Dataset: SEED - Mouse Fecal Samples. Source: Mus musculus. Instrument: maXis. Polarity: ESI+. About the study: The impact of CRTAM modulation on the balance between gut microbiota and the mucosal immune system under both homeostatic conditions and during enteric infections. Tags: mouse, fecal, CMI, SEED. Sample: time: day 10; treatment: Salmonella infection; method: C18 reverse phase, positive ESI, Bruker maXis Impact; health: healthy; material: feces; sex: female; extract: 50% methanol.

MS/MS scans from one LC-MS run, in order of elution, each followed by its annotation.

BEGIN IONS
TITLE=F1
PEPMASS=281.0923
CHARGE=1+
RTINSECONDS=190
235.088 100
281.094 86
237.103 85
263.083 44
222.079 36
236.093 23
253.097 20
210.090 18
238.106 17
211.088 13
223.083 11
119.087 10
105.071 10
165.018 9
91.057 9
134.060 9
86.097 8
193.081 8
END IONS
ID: Likely formula C16H12N2O3 ([M+H]+, ion C16H13N2O3+). Estimated probability 0.93.
Peak assignments: m/z 281.094 C16H13N2O3+ (precursor); m/z 263.083 C16H11N2O2+ (H2O lost); m/z 237.103 C15H13N2O+ (CO2 lost); m/z 235.088 C15H11N2O+ (CH2O2 lost); m/z 222.079 C14H10N2O+•; m/z 211.088 C13H11N2O+ (C3H2O2 lost); m/z 134.060 C8H8NO+; m/z 105.071 C8H9+

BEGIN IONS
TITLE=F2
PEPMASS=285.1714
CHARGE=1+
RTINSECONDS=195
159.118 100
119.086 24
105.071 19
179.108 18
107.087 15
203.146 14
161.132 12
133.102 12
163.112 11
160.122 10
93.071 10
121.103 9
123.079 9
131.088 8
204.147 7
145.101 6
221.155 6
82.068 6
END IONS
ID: The ion is C15H25O5+. Estimated probability 1.00.
Peak assignments: m/z 221.155 C14H21O2+ (CH2O2 + H2O lost); m/z 203.146 C14H19O+ (CH6O4 lost); m/z 179.108 C11H15O2+; m/z 163.112 C11H15O+; m/z 159.118 C12H15+; m/z 133.102 C10H13+; m/z 119.086 C9H11+; m/z 107.087 C8H11+; m/z 105.071 C8H9+; m/z 93.071 C7H9+

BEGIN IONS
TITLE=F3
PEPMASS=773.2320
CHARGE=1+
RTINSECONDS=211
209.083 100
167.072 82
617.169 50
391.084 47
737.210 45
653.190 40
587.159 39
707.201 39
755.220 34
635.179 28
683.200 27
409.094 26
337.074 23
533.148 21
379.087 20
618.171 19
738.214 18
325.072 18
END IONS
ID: Likely formula C37H40O18 ([M+H]+, ion C37H41O18+). Estimated probability 0.99.
Chance of each structure for C37H40O18 [M+H]+: COc1cc(CCC(=O)OC2C(c3c(O)c(C4OC(CO)C(O)C(O)C4O)c(O)c4c(=O)cc(-c5ccc(O)cc5)oc34)OCC(O)C2O)cc(OC)c1O (in silico), p=13%; COc1cc(CCC(=O)OC2C(c3c(O)c(C4OCC(O)C(O)C4O)c(O)c4c(=O)cc(-c5ccc(O)cc5)oc34)OC(CO)C(O)C2O)cc(OC)c1O (in silico), p=4%; other, p=83%
Peak assignments: m/z 755.220 C37H39O17+ (H2O lost); m/z 737.210 C37H37O16+ (2 H2O lost); m/z 707.201 C36H35O15+ (CH6O3 lost); m/z 683.200 C34H35O15+ (C3H6O3 lost); m/z 653.190 C33H33O14+; m/z 635.179 C33H31O13+; m/z 533.148 C29H25O10+; m/z 409.094 C22H17O8+; m/z 391.084 C22H15O7+; m/z 379.087 C21H15O7+; m/z 337.074 C19H13O6+; m/z 325.072 C18H13O6+; m/z 209.083 C11H13O4+; m/z 167.072 C9H11O3+

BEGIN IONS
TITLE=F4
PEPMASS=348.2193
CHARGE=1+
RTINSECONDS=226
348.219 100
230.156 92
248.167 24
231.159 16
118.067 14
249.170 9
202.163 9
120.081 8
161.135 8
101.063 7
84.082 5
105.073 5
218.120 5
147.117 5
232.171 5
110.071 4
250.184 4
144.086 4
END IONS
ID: The ion is C20H30NO4+. Estimated probability 0.99.
Peak assignments: m/z 348.219 C20H30NO4+ (precursor); m/z 248.167 C15H22NO2+; m/z 232.171 C15H22NO+; m/z 230.156 C15H20NO+; m/z 218.120 C13H16NO2+; m/z 147.117 C11H15+; m/z 120.081 C8H10N+; m/z 84.082 C5H10N+

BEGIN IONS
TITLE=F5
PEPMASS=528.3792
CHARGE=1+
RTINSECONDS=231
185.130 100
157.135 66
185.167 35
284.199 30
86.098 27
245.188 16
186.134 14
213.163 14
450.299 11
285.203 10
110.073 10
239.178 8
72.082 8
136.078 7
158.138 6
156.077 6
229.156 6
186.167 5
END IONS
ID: Likely formula C26H49N5O6 ([M+H]+, ion C26H50N5O6+). Estimated probability 0.96.
Peak assignments: m/z 450.299 C24H40N3O5+ (C2H10N2O lost); m/z 284.199 C14H26N3O3+; m/z 245.188 C12H25N2O3+; m/z 239.178 C13H23N2O2+; m/z 229.156 C11H21N2O3+; m/z 213.163 C11H21N2O2+; m/z 185.167 C10H21N2O+; m/z 185.130 C9H17N2O2+; m/z 157.135 C8H17N2O+; m/z 156.077 C6H10N3O2+; m/z 136.078 C8H10NO+; m/z 86.098 C5H12N+; m/z 72.082 C4H10N+

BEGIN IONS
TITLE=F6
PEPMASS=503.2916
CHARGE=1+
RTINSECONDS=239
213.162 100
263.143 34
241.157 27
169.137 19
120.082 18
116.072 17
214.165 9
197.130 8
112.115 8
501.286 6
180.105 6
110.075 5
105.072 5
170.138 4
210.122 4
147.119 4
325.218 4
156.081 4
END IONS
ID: Likely formula C26H38N4O6 ([M+H]+, ion C26H39N4O6+). Estimated probability 0.91.
Peak assignments: m/z 241.157 C12H21N2O3+; m/z 213.162 C11H21N2O2+; m/z 197.130 C10H17N2O2+; m/z 120.082 C8H10N+; m/z 116.072 C5H10NO2+

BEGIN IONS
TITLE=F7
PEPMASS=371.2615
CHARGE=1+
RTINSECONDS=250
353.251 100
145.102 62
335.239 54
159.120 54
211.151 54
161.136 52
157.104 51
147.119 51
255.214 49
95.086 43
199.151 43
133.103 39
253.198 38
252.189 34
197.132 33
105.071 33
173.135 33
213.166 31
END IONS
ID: The ion is C24H35O3+. Class: Steroids and steroid derivatives. Estimated probability 1.00.
Peak assignments: m/z 353.251 C24H33O2+ (H2O lost); m/z 335.239 C24H31O+ (2 H2O lost); m/z 255.214 C19H27+; m/z 253.198 C19H25+; m/z 252.189 C19H24+•; m/z 213.166 C16H21+; m/z 211.151 C16H19+; m/z 145.102 C11H13+; m/z 133.103 C10H13+; m/z 105.071 C8H9+; m/z 95.086 C7H11+

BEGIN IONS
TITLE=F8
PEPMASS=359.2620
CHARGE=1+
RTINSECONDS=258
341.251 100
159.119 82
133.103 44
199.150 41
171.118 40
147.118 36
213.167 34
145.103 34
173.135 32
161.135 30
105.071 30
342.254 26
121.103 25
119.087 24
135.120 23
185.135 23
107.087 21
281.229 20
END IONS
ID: The ion is C23H35O3+. Class: Steroids and steroid derivatives. Estimated probability 1.00.
Peak assignments: m/z 341.251 C23H33O2+ (H2O lost); m/z 281.229 C21H29+ (C2H6O3 lost); m/z 199.150 C15H19+; m/z 185.135 C14H17+; m/z 173.135 C13H17+; m/z 171.118 C13H15+; m/z 161.135 C12H17+; m/z 159.119 C12H15+; m/z 147.118 C11H15+; m/z 145.103 C11H13+; m/z 133.103 C10H13+; m/z 119.087 C9H11+; m/z 107.087 C8H11+; m/z 105.071 C8H9+

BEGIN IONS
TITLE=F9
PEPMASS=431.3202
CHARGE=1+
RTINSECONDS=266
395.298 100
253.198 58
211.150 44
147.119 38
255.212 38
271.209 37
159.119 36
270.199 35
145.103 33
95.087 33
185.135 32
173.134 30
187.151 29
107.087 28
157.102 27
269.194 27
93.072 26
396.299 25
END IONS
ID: The ion is C27H43O4+. Class: Steroids and steroid derivatives. Estimated probability 1.00.
Peak assignments: m/z 395.298 C27H39O2+ (2 H2O lost); m/z 271.209 C19H27O+; m/z 270.199 C19H26O+•; m/z 255.212 C19H27+; m/z 253.198 C19H25+; m/z 211.150 C16H19+; m/z 185.135 C14H17+; m/z 173.134 C13H17+; m/z 157.102 C12H13+; m/z 145.103 C11H13+; m/z 107.087 C8H11+; m/z 95.087 C7H11+; m/z 93.072 C7H9+

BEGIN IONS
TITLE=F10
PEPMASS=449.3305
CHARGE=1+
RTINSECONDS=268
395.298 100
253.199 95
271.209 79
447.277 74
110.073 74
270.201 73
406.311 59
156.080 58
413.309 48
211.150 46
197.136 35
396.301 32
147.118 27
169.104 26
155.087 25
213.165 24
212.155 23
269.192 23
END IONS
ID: The ion is C27H45O5+. Class: Steroids and steroid derivatives. Estimated probability 0.99.
Chance of each structure for C27H46O6 [M+H-H2O]+: CC(CCCC(C)C1C(O)CC2C3C(O)CC4CC(O)CCC4(C)C3CC(O)C21C)C(=O)O, p=26%; CC(CCC(O)C(C)C1C(O)CC2C3C(O)CC4CC(O)CCC4(C)C3CCC21C)C(=O)O, p=5%; other, p=69%
Peak assignments: m/z 413.309 C27H41O3+ (2 H2O lost); m/z 406.311 C25H42O4+•; m/z 395.298 C27H39O2+ (3 H2O lost); m/z 271.209 C19H27O+; m/z 270.201 C19H26O+•; m/z 213.165 C16H21+; m/z 211.150 C16H19+; m/z 155.087 C12H11+; m/z 147.118 C11H15+

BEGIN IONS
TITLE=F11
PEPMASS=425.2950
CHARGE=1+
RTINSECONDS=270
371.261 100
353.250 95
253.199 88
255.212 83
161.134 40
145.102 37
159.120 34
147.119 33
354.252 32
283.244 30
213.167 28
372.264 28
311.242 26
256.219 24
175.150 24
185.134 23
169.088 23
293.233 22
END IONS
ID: Likely formula C24H40O6 ([M+H]+, ion C24H41O6+). Class: Steroids and steroid derivatives. Estimated probability 0.92.
Peak assignments: m/z 371.261 C24H35O3+ (3 H2O lost); m/z 353.250 C24H33O2+ (H8O4 lost); m/z 293.233 C15H33O5+; m/z 283.244 C21H31+; m/z 256.219 C19H28+•; m/z 185.134 C14H17+; m/z 175.150 C13H19+; m/z 169.088 C9H13O3+; m/z 161.134 C12H17+; m/z 147.119 C11H15+; m/z 145.102 C11H13+

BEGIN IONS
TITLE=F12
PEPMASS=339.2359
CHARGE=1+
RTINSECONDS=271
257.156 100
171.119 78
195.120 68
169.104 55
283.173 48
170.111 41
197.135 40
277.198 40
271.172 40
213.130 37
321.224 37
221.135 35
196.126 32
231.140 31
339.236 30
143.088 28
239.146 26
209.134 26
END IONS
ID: The ion is C23H31O2+. Estimated probability 0.93.
Peak assignments: m/z 339.236 C23H31O2+ (precursor); m/z 321.224 C23H29O+ (H2O lost); m/z 283.173 C19H23O2+ (C4H8 lost); m/z 277.198 C21H25+ (C2H6O2 lost); m/z 271.172 C18H23O2+ (C5H8 lost); m/z 257.156 C17H21O2+ (C6H10 lost); m/z 239.146 C17H19O+; m/z 231.140 C15H19O2+; m/z 213.130 C15H17O+; m/z 209.134 C16H17+; m/z 197.135 C15H17+; m/z 195.120 C15H15+; m/z 171.119 C13H15+; m/z 170.111 C13H14+•

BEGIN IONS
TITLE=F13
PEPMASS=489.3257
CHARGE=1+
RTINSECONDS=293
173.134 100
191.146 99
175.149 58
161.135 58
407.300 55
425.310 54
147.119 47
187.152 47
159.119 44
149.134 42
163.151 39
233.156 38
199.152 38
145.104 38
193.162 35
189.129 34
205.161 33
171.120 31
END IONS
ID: Likely formula C29H44O6 ([M+H]+, ion C29H45O6+). Estimated probability 0.90.
Chance of each structure for C29H44O6 [M+H]+: CC1(C)CCC2(C(=O)O)CCC3=C(CCC4C3(C)CCC3C4(C)CC(O)C(O)C3(C)C(=O)O)C2C1, p=15%; other, p=85%
Peak assignments: m/z 425.310 C28H41O3+ (CH2O2 + H2O lost); m/z 407.300 C28H39O2+ (CH6O4 lost); m/z 233.156 C15H21O2+; m/z 205.161 C14H21O+; m/z 191.146 C13H19O+; m/z 189.129 C13H17O+; m/z 175.149 C13H19+; m/z 173.134 C13H17+; m/z 159.119 C12H15+; m/z 149.134 C11H17+; m/z 147.119 C11H15+

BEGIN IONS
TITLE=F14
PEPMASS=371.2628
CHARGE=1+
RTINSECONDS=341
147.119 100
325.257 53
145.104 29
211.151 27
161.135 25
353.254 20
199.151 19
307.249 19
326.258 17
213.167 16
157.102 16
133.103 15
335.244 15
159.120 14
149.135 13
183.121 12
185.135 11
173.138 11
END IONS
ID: The ion is C24H35O3+. Class: Steroids and steroid derivatives. Estimated probability 1.00.
Chance of each structure for C24H34O3 [M+H]+: CC(CCC(=O)O)C1CCC2C3C=CC4C=CCCC4(C)C3CC(=O)C12C (in silico), p=10%; 3-Oxo-5beta-chola-8(14),11-dien-24-oic Acid, CC(CCC(=O)O)C1CCC2=C3CCC4CC(=O)CCC4(C)C3C=CC21C, p=4%; other, p=86%
Peak assignments: m/z 325.257 C23H33O+ (CH2O2 lost); m/z 213.167 C16H21+; m/z 211.151 C16H19+; m/z 199.151 C15H19+; m/z 185.135 C14H17+; m/z 157.102 C12H13+; m/z 149.135 C11H17+; m/z 147.119 C11H15+; m/z 133.103 C10H13+

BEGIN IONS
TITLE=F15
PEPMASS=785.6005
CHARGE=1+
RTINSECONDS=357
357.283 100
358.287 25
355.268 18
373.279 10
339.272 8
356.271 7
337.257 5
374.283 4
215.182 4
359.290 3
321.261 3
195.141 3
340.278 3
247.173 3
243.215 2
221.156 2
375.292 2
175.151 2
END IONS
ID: The ion is C48H81O8+. Class: Steroids and steroid derivatives. Estimated probability 1.00.
Chance of each structure for C24H40O4 [2M+H]+: Deoxycholic acid, CC(CCC(=O)O)C1CCC2C3CCC4CC(O)CCC4(C)C3CC(O)C12C, p=30%; ChenoDeoxyCholic acid, CC(CCC(=O)O)C1CCC2C3C(O)CC4CC(O)CCC4(C)C3CCC12C, p=13%; Hyodeoxycholic acid, CC(CCC(=O)O)C1CCC2C3CC(O)C4CC(O)CCC4(C)C3CCC12C, p=5%; CC(CCC(=O)O)C1CCC2C3CCC4CC(O)CCC4(C)C3C(O)CC12C, p=4%; 1beta,3alpha-Dihydroxy-5beta-cholan-24-oic Acid, CC(CCC(=O)O)C1CCC2C3CCC4CC(O)CC(O)C4(C)C3CCC12C, p=3%; other, p=45%
Peak assignments: m/z 373.279 C24H37O3+; m/z 357.283 C24H37O2+; m/z 355.268 C24H35O2+; m/z 339.272 C24H35O+; m/z 337.257 C24H33O+

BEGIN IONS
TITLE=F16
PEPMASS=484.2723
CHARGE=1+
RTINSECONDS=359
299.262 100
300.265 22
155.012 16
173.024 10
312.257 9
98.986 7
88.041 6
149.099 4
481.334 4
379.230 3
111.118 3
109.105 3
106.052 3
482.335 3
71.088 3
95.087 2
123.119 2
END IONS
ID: The ion is C21H43NO9P+. Class: Glycerophospholipids. Estimated probability 1.00.
Peak assignments: m/z 312.257 C18H34NO3+; m/z 299.262 C18H35O3+; m/z 155.012 C3H8O5P+; m/z 98.986 H4O4P+; m/z 88.041 C3H6NO2+

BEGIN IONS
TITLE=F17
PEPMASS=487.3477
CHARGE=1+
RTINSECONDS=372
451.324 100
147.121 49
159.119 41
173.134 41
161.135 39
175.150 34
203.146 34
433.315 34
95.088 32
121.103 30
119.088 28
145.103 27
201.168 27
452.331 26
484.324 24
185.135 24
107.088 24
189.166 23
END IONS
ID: The ion is C30H47O5+. Estimated probability 0.99.
Peak assignments: m/z 452.331 C30H44O3+•; m/z 451.324 C30H43O3+ (2 H2O lost); m/z 433.315 C30H41O2+ (3 H2O lost); m/z 189.166 C14H21+; m/z 175.150 C13H19+; m/z 173.134 C13H17+; m/z 159.119 C12H15+; m/z 145.103 C11H13+; m/z 121.103 C9H13+

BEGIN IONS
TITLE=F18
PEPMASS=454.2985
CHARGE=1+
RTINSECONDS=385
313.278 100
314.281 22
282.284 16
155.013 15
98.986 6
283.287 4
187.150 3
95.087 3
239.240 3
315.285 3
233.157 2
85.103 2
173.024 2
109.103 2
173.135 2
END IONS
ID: The ion is C21H45NO7P+. Class: Glycerophospholipids. Estimated probability 1.00.
Peak assignments: m/z 313.278 C19H37O3+; m/z 98.986 H4O4P+

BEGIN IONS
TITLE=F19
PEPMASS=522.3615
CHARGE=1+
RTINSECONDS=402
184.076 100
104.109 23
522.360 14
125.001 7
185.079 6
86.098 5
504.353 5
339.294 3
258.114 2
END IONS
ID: The ion is C26H53NO7P+. Class: Glycerophospholipids. Estimated probability 1.00.
Peak assignments: m/z 522.360 C26H53NO7P+ (precursor); m/z 125.001 C2H6O4P+; m/z 104.109 C5H14NO+; m/z 86.098 C5H12N+

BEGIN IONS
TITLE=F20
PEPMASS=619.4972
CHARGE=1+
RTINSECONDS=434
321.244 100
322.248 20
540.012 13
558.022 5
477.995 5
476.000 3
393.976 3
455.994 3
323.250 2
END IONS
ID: The ion is C36H68NaO6+. Estimated probability 0.90.
